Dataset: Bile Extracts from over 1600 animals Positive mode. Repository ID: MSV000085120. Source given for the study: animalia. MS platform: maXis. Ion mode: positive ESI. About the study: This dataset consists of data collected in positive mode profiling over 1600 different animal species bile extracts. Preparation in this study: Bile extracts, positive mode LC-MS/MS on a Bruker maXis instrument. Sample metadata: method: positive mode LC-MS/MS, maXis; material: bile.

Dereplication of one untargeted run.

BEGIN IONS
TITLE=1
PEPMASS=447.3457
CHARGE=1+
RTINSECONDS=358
411.327 100 C28H43O2+
213.165 40 C16H21+
173.135 30
412.328 28
161.135 28
159.119 24
263.203 22 C17H27O2+
241.194 21 C18H25+
255.211 20 C19H27+
147.119 19
109.102 17 C8H13+
145.101 17 C11H13+
303.232 15 C20H31O2+
133.104 15
199.151 14
171.117 13 C13H15+
131.088 12
121.103 12
253.191 12
189.166 11 C14H21+
119.088 11
409.298 11
END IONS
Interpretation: Composition C28H47O4+; not identified further. Likely class: Steroids and steroid derivatives.

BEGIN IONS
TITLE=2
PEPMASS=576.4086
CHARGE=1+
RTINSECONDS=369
233.191 100 C16H25O+
277.216 75 C18H29O2+
165.093 37
121.068 36
133.088 31
209.116 29 C12H17O3+
147.080 20 C10H11O+
234.197 18
177.112 18 C8H17O4+
184.072 17
278.216 16
321.244 14
447.253 13
259.208 9 C18H27O+
559.386 9 C30H55O9+
149.097 9 C10H13O+
423.328 7
235.137 7
448.261 6
559.351 6
533.315 6
149.067 6
END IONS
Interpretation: Composition C30H58NO9+; not identified further.

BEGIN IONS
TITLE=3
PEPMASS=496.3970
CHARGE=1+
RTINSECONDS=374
425.340 100 C29H45O2+
426.343 22
255.210 20 C19H27+
443.351 17 C29H47O3+
213.166 16 C16H21+
159.120 14
145.103 13 C11H13+
147.119 11
227.178 11 C17H23+
493.295 11
423.316 10
253.195 9 C19H25+
241.198 9 C18H25+
444.350 8
161.132 7 C12H17+
317.251 7
133.102 7 C10H13+
331.263 6
215.183 6
199.148 6 C15H19+
494.310 6
187.150 6 C14H19+
END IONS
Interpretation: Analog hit: trihydroxycholestanoic acid | CC(CCCC(C)C1CCC2C3C(O)CC4CC(O)CCC4(C)C3CC(O)C12C)C(=O)O | [M+NH4]+ | delta +28.0313 | +C2H4. Ion C29H54NO5+, neutral C29H50O5. The scaffold is a hypothesis.

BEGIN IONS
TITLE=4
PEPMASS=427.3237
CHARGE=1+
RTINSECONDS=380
213.166 100 C16H21+
409.309 82 C28H41O2+
159.118 80 C12H15+
253.201 68
147.121 66
255.209 64
173.132 57 C13H17+
199.150 52 C15H19+
145.106 51
282.234 48
161.134 42 C12H17+
254.203 42
281.228 38 C21H29+
133.103 37
227.181 35 C17H23+
187.151 33
411.327 31
201.163 30 C15H21+
215.179 28 C16H23+
425.344 27
239.184 25
171.117 25 C13H15+
END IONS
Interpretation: Composition C28H43O3+; not identified further. Likely class: Steroids and steroid derivatives.

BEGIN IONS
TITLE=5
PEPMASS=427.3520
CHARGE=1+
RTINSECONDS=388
409.345 100 C29H45O+
253.194 79 C19H25+
159.120 41
145.106 40
213.166 39 C16H21+
199.149 34 C15H19+
173.131 25
227.179 24 C17H23+
187.148 24 C14H19+
255.209 23
254.201 23
410.331 23
171.116 22 C13H15+
111.082 22
161.131 21
411.325 19 C28H43O2+
147.119 18
185.133 17 C14H17+
107.088 17
281.218 17
109.106 17
157.102 16 C12H13+
END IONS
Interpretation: Composition C29H47O2+; not identified further. Likely class: Steroids and steroid derivatives.

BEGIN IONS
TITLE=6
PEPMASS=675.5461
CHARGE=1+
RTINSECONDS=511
184.075 100
200.952 20
327.198 13
185.077 10
219.176 8 C15H23O+
END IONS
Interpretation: Fragments are those of a sphingomyelin. Mass fits SM 32:1;O2, C37H75N2O6P, as [M+H]+. Only the total of carbons and double bonds is known.
